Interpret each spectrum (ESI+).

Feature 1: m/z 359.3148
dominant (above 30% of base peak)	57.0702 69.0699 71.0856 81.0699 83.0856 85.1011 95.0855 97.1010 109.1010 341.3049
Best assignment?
Ion C21H43O4+, likely [M+H]+ of C21H42O4; structure open. Likely class: Glycerolipids. Elutes at 0.1 min.
Assigned peaks: 341.3049 = C21H41O3+ (loss of H2O); 109.1010 = C8H13+; 97.1010 = C7H13+; 95.0855 = C7H11+; 85.1011 = C6H13+; 83.0856 = C6H11+; 81.0699 = C6H9+; 71.0856 = C5H11+; 69.0699 = C5H9+; 57.0702 = C4H9+

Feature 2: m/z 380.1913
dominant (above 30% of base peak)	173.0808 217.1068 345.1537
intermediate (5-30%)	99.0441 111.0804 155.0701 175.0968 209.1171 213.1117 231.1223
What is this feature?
Ion C16H30NO9+, likely [M+NH4]+ of C16H26O9; structure open. Elutes at 3.7 min.
Assigned peaks: 345.1537 = C16H25O8+ (loss of H2O + NH3); 231.1223 = C11H19O5+; 217.1068 = C10H17O5+; 213.1117 = C11H17O4+; 175.0968 = C8H15O4+; 173.0808 = C8H13O4+; 155.0701 = C8H11O3+; 111.0804 = C7H11O+; 99.0441 = C5H7O2+
Possible structures for C16H26O9 [M+NH4]+ (probability): 0.22 O=C(O)CCCCC(=O)OCCOCCOC(=O)CCCCC(=O)O; 0.78 not listed

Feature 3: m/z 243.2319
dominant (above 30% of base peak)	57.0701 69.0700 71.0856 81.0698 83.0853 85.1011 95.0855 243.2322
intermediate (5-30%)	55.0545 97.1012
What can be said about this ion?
C15H30O2, [M+H]+: Pentadecanoic acid or an isomer (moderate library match). CCCCCCCCCCCCCCC(=O)O The spectrum does not place double bonds or branches. Belongs to Fatty Acyls. Elutes at 0.2 min.
Assigned peaks: 243.2322 = precursor; 97.1012 = C7H13+; 95.0855 = C7H11+; 85.1011 = C6H13+; 83.0853 = C6H11+; 81.0698 = C6H9+; 71.0856 = C5H11+; 69.0700 = C5H9+; 57.0701 = C4H9+; 55.0545 = C4H7+

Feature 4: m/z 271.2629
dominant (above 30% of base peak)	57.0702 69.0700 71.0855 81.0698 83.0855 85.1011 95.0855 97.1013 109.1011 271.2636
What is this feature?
Ion C17H35O2+, likely [M+H]+ of C17H34O2; structure open. Likely class: Fatty Acyls. Elutes at 0.2 min.
Assigned peaks: 271.2636 = precursor; 109.1011 = C8H13+; 97.1013 = C7H13+; 95.0855 = C7H11+; 85.1011 = C6H13+; 83.0855 = C6H11+; 81.0698 = C6H9+; 71.0855 = C5H11+; 69.0700 = C5H9+; 57.0702 = C4H9+
Possible structures for C17H34O2 [M+H]+ (probability): 0.36 Methyl hexadecanoate, CCCCCCCCCCCCCCCC(=O)OC; 0.64 not listed

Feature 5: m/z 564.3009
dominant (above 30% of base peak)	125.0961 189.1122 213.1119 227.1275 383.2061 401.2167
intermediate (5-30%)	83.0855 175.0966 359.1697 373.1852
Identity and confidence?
Ion C26H46NO12+, likely [M+NH4]+ of C26H42O12; structure open. Elutes at 5.1 min.
Assigned peaks: 401.2167 = C20H33O8+; 383.2061 = C20H31O7+; 373.1852 = C18H29O8+; 359.1697 = C17H27O8+; 227.1275 = C12H19O4+; 213.1119 = C11H17O4+; 189.1122 = C9H17O4+; 175.0966 = C8H15O4+; 125.0961 = C8H13O+; 83.0855 = C6H11+

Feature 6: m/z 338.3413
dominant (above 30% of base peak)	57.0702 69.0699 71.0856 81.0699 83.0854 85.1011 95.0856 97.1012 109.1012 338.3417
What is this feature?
Ion formula C22H44NO+; adduct and structure open. Elutes at 0.2 min.
Assigned peaks: 338.3417 = precursor; 109.1012 = C8H13+; 97.1012 = C7H13+; 95.0856 = C7H11+; 85.1011 = C6H13+; 83.0854 = C6H11+; 81.0699 = C6H9+; 71.0856 = C5H11+; 69.0699 = C5H9+; 57.0702 = C4H9+

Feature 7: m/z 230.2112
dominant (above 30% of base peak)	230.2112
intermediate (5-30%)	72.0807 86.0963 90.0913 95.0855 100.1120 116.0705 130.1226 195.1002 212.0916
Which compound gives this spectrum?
Ion formula C13H28NO2+; adduct and structure open. Elutes at 1.0 min.
Assigned peaks: 230.2112 = precursor; 130.1226 = C7H16NO+; 116.0705 = C5H10NO2+; 100.1120 = C6H14N+; 95.0855 = C7H11+; 90.0913 = C4H12NO+; 86.0963 = C5H12N+; 72.0807 = C4H10N+

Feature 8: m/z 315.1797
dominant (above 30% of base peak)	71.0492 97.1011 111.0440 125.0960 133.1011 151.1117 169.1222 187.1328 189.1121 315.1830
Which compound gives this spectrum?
No confident match or formula. Elutes at 4.7 min.

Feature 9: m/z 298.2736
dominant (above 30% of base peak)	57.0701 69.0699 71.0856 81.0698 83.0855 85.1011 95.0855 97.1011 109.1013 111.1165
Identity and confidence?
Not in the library, but it fragments like FA 18:1 amide offset by +15.9949 = +O. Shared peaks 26, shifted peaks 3. Formula C18H35NO2, [M+H]+. Suggests an extra oxygen (hydroxylated or oxidized form). The scaffold is a hypothesis. Elutes at 0.1 min.
Assigned peaks: 111.1165 = C8H15+; 109.1013 = C8H13+; 97.1011 = C7H13+; 95.0855 = C7H11+; 85.1011 = C6H13+; 83.0855 = C6H11+; 81.0698 = C6H9+; 71.0856 = C5H11+; 69.0699 = C5H9+; 57.0701 = C4H9+

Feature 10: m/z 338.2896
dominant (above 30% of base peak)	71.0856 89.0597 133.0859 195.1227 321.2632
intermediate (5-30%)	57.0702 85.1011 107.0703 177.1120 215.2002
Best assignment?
Ion C17H40NO5+, likely [M+NH4]+ of C17H36O5; structure open. Likely class: Organooxygen compounds. Elutes at 6.1 min.
Assigned peaks: 321.2632 = C17H37O5+ (loss of NH3); 195.1227 = C8H19O5+; 107.0703 = C4H11O3+; 85.1011 = C6H13+; 71.0856 = C5H11+; 57.0702 = C4H9+
Possible structures for C17H36O5 [M+NH4]+ (probability): 0.29 2-[2-[2-(2-nonoxyethoxy)ethoxy]ethoxy]ethanol, CCCCCCCCCOCCOCCOCCOCCO; 0.18 2-[2-[2-[2-(7-methyloctoxy)ethoxy]ethoxy]ethoxy]ethanol, CC(C)CCCCCCOCCOCCOCCOCCO; 0.09 2-[2-[2-[2-(6-methyloctoxy)ethoxy]ethoxy]ethoxy]ethanol, CCC(C)CCCCCOCCOCCOCCOCCO; 0.44 not listed

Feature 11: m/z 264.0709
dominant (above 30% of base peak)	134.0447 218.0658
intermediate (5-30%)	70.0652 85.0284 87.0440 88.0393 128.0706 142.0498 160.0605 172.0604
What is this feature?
Ion C9H14NO8+, likely [M+H]+ of C9H13NO8; structure open. Likely class: Carboxylic acids and derivatives. Elutes at 0.6 min.
Assigned peaks: 218.0658 = C8H12NO6+ (loss of CH2O2); 172.0604 = C7H10NO4+ (loss of C2H4O4); 160.0605 = C6H10NO4+; 142.0498 = C6H8NO3+; 134.0447 = C4H8NO4+; 128.0706 = C6H10NO2+; 88.0393 = C3H6NO2+; 87.0440 = C4H7O2+; 85.0284 = C4H5O2+; 70.0652 = C4H8N+
Possible structures for C9H13NO8 [M+H]+ (probability): 0.38 2-[bis(carboxymethyl)amino]pentanedioic acid, O=C(O)CCC(C(=O)O)N(CC(=O)O)CC(=O)O; 0.09 2-[bis(formyloxymethyl)amino]pentanedioic acid, O=COCN(COC=O)C(CCC(=O)O)C(=O)O; 0.53 not listed

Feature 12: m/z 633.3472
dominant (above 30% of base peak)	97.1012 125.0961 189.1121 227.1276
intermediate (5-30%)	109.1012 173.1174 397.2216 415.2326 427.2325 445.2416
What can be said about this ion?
Tentative composition C31H53O13+. This ion alone may not settle the call. Elutes at 5.6 min.
Assigned peaks: 445.2416 = C22H37O9+; 427.2325 = C22H35O8+; 415.2326 = C21H35O8+; 397.2216 = C21H33O7+; 227.1276 = C12H19O4+; 189.1121 = C9H17O4+; 173.1174 = C9H17O3+; 125.0961 = C8H13O+; 109.1012 = C8H13+; 97.1012 = C7H13+

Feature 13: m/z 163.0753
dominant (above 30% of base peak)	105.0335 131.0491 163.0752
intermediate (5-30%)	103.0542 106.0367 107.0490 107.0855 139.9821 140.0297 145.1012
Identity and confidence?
Ion formula C10H11O2+; adduct and structure open. Possibly formed in the source. Elutes at 5.0 min.
Assigned peaks: 163.0752 = precursor; 131.0491 = C9H7O+ (loss of CH4O); 107.0855 = C8H11+ (loss of C2O2); 107.0490 = C7H7O+ (loss of C3H4O); 105.0335 = C7H5O+ (loss of C3H6O); 103.0542 = C8H7+ (loss of C2H4O2)

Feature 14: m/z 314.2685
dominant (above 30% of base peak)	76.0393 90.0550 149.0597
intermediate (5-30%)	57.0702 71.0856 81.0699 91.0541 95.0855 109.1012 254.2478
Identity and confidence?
Ion formula C18H36NO3+; adduct and structure open. Likely class: Carboxylic acids and derivatives. Elutes at 7.3 min.
Assigned peaks: 254.2478 = C16H32NO+ (loss of C2H4O2); 109.1012 = C8H13+; 95.0855 = C7H11+; 91.0541 = C7H7+; 90.0550 = C3H8NO2+; 81.0699 = C6H9+; 76.0393 = C2H6NO2+; 71.0856 = C5H11+; 57.0702 = C4H9+

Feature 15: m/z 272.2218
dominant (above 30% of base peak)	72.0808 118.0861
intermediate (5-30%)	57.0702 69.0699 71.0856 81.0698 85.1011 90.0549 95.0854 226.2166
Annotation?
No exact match. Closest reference: a known compound, CCCCCCCCC(=O)NC(CCC)C(=O)O ([M+H]+ 258.2064), shifted by +14.0157 (+CH2). (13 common, 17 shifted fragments) That gives C15H29NO3 ([M+H]+). Reads as one more CH2 (methylated form or homolog). Elutes at 6.0 min.
Assigned peaks: 226.2166 = C14H28NO+ (loss of CH2O2); 118.0861 = C5H12NO2+; 95.0854 = C7H11+; 85.1011 = C6H13+; 81.0698 = C6H9+; 72.0808 = C4H10N+; 71.0856 = C5H11+; 69.0699 = C5H9+; 57.0702 = C4H9+

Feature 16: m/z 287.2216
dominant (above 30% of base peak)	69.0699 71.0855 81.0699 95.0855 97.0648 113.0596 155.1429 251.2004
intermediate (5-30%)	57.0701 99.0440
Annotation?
Ion C16H31O4+, likely [M+H]+ of C16H30O4; structure open. Elutes at 5.9 min.
Assigned peaks: 251.2004 = C16H27O2+ (loss of 2 H2O); 155.1429 = C10H19O+; 113.0596 = C6H9O2+; 99.0440 = C5H7O2+; 97.0648 = C6H9O+; 95.0855 = C7H11+; 81.0699 = C6H9+; 71.0855 = C5H11+; 69.0699 = C5H9+; 57.0701 = C4H9+

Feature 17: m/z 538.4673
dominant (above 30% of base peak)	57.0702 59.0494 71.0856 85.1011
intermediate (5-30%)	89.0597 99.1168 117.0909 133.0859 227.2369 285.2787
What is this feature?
Ion C29H64NO7+, likely [M+NH4]+ of C29H60O7; structure open. Likely class: Organooxygen compounds. Elutes at 9.0 min.
Assigned peaks: 285.2787 = C18H37O2+; 227.2369 = C15H31O+; 117.0909 = C6H13O2+; 99.1168 = C7H15+; 85.1011 = C6H13+; 71.0856 = C5H11+; 59.0494 = C3H7O+; 57.0702 = C4H9+
Possible structures for C29H60O7 [M+NH4]+ (probability): 0.25 CCCCCCCCCCCCCOCC(C)OCC(C)OCC(C)OCC(C)OCCOCCO; 0.04 CCCCCCCCCCCCCCOCC(C)OCC(C)OCC(C)OCCOCCOCCO; 0.03 CCCCCCCCCCCCCCCOCC(C)OCC(C)OCCOCCOCCOCCO; 0.68 not listed

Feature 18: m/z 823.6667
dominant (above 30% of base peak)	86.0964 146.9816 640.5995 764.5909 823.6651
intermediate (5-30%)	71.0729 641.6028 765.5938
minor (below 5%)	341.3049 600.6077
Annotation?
Lipid SM 41:1;O2 (C46H93N2O6P, [M+Na]+); chains and positions are not fixed. Elutes at 12.1 min.
Assigned peaks: 823.6651 = precursor; 764.5909 = C43H84NNaO6P+ (loss of C3H9N); 640.5995 = C41H79NNaO2+; 600.6077 = C41H78NO+; 146.9816 = C2H5NaO4P+; 86.0964 = C5H12N+

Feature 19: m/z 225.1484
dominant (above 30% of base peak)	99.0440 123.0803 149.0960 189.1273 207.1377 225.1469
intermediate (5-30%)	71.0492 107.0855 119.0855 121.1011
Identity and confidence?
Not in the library, but it fragments like 7-methylidene-10-oxo-4-propan-2-ylundec-5-enoic acid (C=C(C=CC(CCC(=O)O)C(C)C)CCC(C)=O) offset by -28.0313 = -C2H4. 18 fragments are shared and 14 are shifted. That gives C13H20O3 ([M+H]+). The link is tentative. Elutes at 2.9 min.
Assigned peaks: 225.1469 = precursor; 207.1377 = C13H19O2+ (loss of H2O); 189.1273 = C13H17O+ (loss of 2 H2O); 149.0960 = C10H13O+ (loss of C3H8O2); 123.0803 = C8H11O+; 121.1011 = C9H13+; 119.0855 = C9H11+; 107.0855 = C8H11+; 99.0440 = C5H7O2+

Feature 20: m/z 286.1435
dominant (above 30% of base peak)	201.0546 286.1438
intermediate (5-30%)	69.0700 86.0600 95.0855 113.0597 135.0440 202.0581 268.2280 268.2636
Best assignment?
Ion formula C17H20NO3+; adduct and structure open. Elutes at 5.5 min.
Assigned peaks: 286.1438 = precursor; 201.0546 = C12H9O3+ (loss of C5H11N); 135.0440 = C8H7O2+; 113.0597 = C6H9O2+; 95.0855 = C7H11+; 86.0600 = C4H8NO+; 69.0700 = C5H9+

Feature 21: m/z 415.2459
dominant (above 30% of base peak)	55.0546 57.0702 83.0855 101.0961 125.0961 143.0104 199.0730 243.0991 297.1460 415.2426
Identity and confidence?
C18H39O8P, [M+H]+: O(CCOCCCC)P(=O)(OCCOCCCC)OCCOCCC(C)O or an isomer (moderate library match). Elutes at 5.4 min.
Assigned peaks: 415.2426 = precursor; 297.1460 = C12H26O6P+; 243.0991 = C8H20O6P+; 199.0730 = C6H16O5P+; 143.0104 = C2H8O5P+; 101.0961 = C6H13O+; 83.0855 = C6H11+; 57.0702 = C4H9+; 55.0546 = C4H7+

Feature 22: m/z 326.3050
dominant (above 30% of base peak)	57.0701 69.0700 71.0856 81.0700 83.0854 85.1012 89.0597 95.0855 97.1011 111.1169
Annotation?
Ion formula C20H40NO2+; adduct and structure open. Elutes at 0.2 min.
Assigned peaks: 111.1169 = C8H15+; 97.1011 = C7H13+; 95.0855 = C7H11+; 85.1012 = C6H13+; 83.0854 = C6H11+; 81.0700 = C6H9+; 71.0856 = C5H11+; 69.0700 = C5H9+; 57.0701 = C4H9+

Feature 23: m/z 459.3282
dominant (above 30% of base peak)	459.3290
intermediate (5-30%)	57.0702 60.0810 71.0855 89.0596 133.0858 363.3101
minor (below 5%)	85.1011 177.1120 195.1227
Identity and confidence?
Ion C23H48NaO7+, likely [M+Na]+ of C23H48O7; structure open. Likely class: Organooxygen compounds. This ion alone may not settle the call. Elutes at 6.8 min.
Assigned peaks: 459.3290 = precursor; 363.3101 = C20H43O5+ (loss of C3H5NaO2); 195.1227 = C8H19O5+; 177.1120 = C8H17O4+; 133.0858 = C6H13O3+; 89.0596 = C4H9O2+; 85.1011 = C6H13+; 71.0855 = C5H11+; 57.0702 = C4H9+

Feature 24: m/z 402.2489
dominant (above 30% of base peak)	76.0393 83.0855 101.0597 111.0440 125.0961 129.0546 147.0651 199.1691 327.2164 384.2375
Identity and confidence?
Ion C20H36NO7+, likely [M+H]+ of C20H35NO7; structure open. Likely class: Carboxylic acids and derivatives. Elutes at 5.1 min.
Assigned peaks: 384.2375 = C20H34NO6+ (loss of H2O); 327.2164 = C18H31O5+ (loss of C2H5NO2); 199.1691 = C12H23O2+; 147.0651 = C6H11O4+; 129.0546 = C6H9O3+; 125.0961 = C8H13O+; 111.0440 = C6H7O2+; 101.0597 = C5H9O2+; 83.0855 = C6H11+; 76.0393 = C2H6NO2+
Possible structures for C20H35NO7 [M+H]+ (probability): 0.18 O=C(O)CCCCC(=O)OCCCCCCCCCCCC(=O)NCC(=O)O (in silico); 0.82 not listed

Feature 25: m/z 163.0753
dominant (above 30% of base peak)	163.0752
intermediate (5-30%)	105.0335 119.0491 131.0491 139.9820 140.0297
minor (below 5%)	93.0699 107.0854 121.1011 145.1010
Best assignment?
Ion C10H11O2+, likely [M+H]+ of C10H10O2; structure open. Elutes at 6.3 min.
Assigned peaks: 163.0752 = precursor; 131.0491 = C9H7O+ (loss of CH4O); 119.0491 = C8H7O+ (loss of C2H4O); 107.0854 = C8H11+ (loss of C2O2); 105.0335 = C7H5O+ (loss of C3H6O); 93.0699 = C7H9+ (loss of C3H2O2)
Possible structures for C10H10O2 [M+H]+ (probability): 0.25 Benzoylacetone, CC(=O)CC(=O)c1ccccc1; 0.14 7a-methyl-5,6-dihydroindene-1,7-dione, CC12C(=O)C=CC1=CCCC2=O; 0.05 2,3,4,5-tetrahydro-1-benzoxepin-3-one, O=C1CCc2ccccc2OC1; 0.05 Allyl benzoate, C=CCOC(=O)c1ccccc1; 0.51 not listed

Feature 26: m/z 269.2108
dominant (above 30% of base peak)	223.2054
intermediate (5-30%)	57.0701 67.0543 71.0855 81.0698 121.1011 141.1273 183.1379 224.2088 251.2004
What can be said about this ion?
Ion C16H29O3+, likely [M+H]+ of C16H28O3; structure open. Elutes at 6.5 min.
Assigned peaks: 251.2004 = C16H27O2+ (loss of H2O); 223.2054 = C15H27O+ (loss of CH2O2); 183.1379 = C11H19O2+ (loss of C5H10O); 141.1273 = C9H17O+; 121.1011 = C9H13+; 81.0698 = C6H9+; 71.0855 = C5H11+; 67.0543 = C5H7+; 57.0701 = C4H9+

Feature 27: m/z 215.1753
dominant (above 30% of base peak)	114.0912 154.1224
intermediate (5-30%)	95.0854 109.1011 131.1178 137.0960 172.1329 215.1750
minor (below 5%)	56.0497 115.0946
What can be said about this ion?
Ion C11H23N2O2+, likely [M+H]+ of C11H22N2O2; structure open. Elutes at 2.7 min.
Assigned peaks: 215.1750 = precursor; 172.1329 = C9H18NO2+ (loss of C2H5N); 154.1224 = C9H16NO+ (loss of C2H7NO); 137.0960 = C9H13O+ (loss of C2H10N2O); 131.1178 = C6H15N2O+ (loss of C5H8O); 114.0912 = C6H12NO+; 109.1011 = C8H13+; 95.0854 = C7H11+

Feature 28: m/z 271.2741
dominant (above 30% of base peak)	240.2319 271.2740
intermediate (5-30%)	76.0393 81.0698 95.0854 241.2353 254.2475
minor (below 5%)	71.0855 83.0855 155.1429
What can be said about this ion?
Ion C16H35N2O+, likely [M+H]+ of C16H34N2O; structure open. Elutes at 5.2 min.
Assigned peaks: 271.2740 = precursor; 254.2475 = C16H32NO+ (loss of NH3); 240.2319 = C15H30NO+ (loss of CH5N); 155.1429 = C10H19O+; 95.0854 = C7H11+; 83.0855 = C6H11+; 81.0698 = C6H9+; 71.0855 = C5H11+
Possible structures for C16H34N2O [M+H]+ (probability): 0.25 N-[3-(methylamino)propyl]dodecanamide, CCCCCCCCCCCC(=O)NCCCNC; 0.75 not listed

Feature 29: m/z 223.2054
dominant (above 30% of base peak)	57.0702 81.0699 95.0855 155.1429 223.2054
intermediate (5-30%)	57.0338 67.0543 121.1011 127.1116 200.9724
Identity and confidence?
Ion formula C15H27O+; adduct and structure open. Elutes at 6.4 min.
Assigned peaks: 223.2054 = precursor; 155.1429 = C10H19O+ (loss of C5H8); 127.1116 = C8H15O+ (loss of C7H12); 121.1011 = C9H13+; 95.0855 = C7H11+; 81.0699 = C6H9+; 67.0543 = C5H7+; 57.0702 = C4H9+; 57.0338 = C3H5O+

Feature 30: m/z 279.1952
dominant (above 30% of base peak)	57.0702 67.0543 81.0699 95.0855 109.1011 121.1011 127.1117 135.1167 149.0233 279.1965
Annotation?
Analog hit: FA 17:2;O | [M+H-H2O]+ | delta +13.9793 | +O -H2. 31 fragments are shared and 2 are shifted. Ion formula C17H27O3+. Treat the relationship as a lead only. Elutes at 5.5 min.
Assigned peaks: 279.1965 = precursor; 135.1167 = C10H15+; 121.1011 = C9H13+; 109.1011 = C8H13+; 95.0855 = C7H11+; 81.0699 = C6H9+; 67.0543 = C5H7+; 57.0702 = C4H9+

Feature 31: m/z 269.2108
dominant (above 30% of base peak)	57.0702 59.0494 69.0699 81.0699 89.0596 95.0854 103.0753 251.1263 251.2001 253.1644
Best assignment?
Ion C16H29O3+, likely [M+H]+ of C16H28O3; structure open. Elutes at 1.6 min.
Assigned peaks: 251.2001 = C16H27O2+ (loss of H2O); 103.0753 = C5H11O2+; 95.0854 = C7H11+; 81.0699 = C6H9+; 69.0699 = C5H9+; 59.0494 = C3H7O+; 57.0702 = C4H9+

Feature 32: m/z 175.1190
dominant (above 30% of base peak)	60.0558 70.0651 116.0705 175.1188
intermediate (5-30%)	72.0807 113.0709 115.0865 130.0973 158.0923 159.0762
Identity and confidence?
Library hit: Arginine; C6H14N4O2; [M+H]+; O=C(O)C(N)CCCNC(=N)N. Elutes at 0.3 min.
Assigned peaks: 175.1188 = precursor; 158.0923 = C6H12N3O2+ (loss of NH3); 130.0973 = C5H12N3O+ (loss of CH3NO); 116.0705 = C5H10NO2+ (piece *CCCC(N)C(=O)O); 115.0865 = C5H11N2O+ (loss of CH4N2O); 113.0709 = C5H9N2O+ (loss of CH6N2O); 72.0807 = C4H10N+; 70.0651 = C4H8N+

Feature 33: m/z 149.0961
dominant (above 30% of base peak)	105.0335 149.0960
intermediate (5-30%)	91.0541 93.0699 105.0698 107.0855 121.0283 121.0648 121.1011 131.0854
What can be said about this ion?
Ion formula C10H13O+; adduct and structure open. Elutes at 2.6 min.
Assigned peaks: 149.0960 = precursor; 131.0854 = C10H11+ (loss of H2O); 121.1011 = C9H13+ (loss of CO); 121.0648 = C8H9O+ (loss of C2H4); 107.0855 = C8H11+ (loss of C2H2O); 105.0698 = C8H9+ (loss of C2H4O); 105.0335 = C7H5O+ (loss of C3H8); 93.0699 = C7H9+ (loss of C3H4O); 91.0541 = C7H7+ (loss of C3H6O)

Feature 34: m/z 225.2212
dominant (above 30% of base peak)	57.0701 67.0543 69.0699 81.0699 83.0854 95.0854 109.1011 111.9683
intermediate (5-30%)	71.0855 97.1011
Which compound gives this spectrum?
Ion formula C15H29O+; adduct and structure open. Elutes at 0.1 min.
Assigned peaks: 109.1011 = C8H13+; 97.1011 = C7H13+; 95.0854 = C7H11+; 83.0854 = C6H11+; 81.0699 = C6H9+; 71.0855 = C5H11+; 69.0699 = C5H9+; 67.0543 = C5H7+; 57.0701 = C4H9+
Possible structures (probability): 0.08 pentadec-2-en-4-one, CC=CC(=O)CCCCCCCCCCC as [M+H]+; 0.04 2-hydroxypentadecan-4-one, CCCCCCCCCCCC(=O)CC(C)O as [M+H-H2O]+; 0.03 1-hydroxypentadecan-4-one, CCCCCCCCCCCC(=O)CCCO as [M+H-H2O]+; 0.03 pentadec-3-en-2-one, CCCCCCCCCCCC=CC(C)=O as [M+H]+; 0.82 not listed

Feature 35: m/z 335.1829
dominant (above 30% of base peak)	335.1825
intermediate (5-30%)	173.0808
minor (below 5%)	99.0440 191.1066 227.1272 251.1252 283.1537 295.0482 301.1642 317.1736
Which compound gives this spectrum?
Ion C17H28NaO5+, likely [M+Na]+ of C17H28O5; structure open. Elutes at 3.6 min.
Assigned peaks: 335.1825 = precursor; 283.1537 = C15H23O5+ (loss of C2H5Na); 251.1252 = C12H20NaO4+ (loss of C5H8O); 227.1272 = C12H19O4+; 191.1066 = C12H15O2+; 173.0808 = C8H13O4+; 99.0440 = C5H7O2+

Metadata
Mass spectrometer: Q Exactive
Run type: pooled QC
Method: C18 positive ESI Q Exactive Plus
Study: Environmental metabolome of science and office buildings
Keywords: built environment
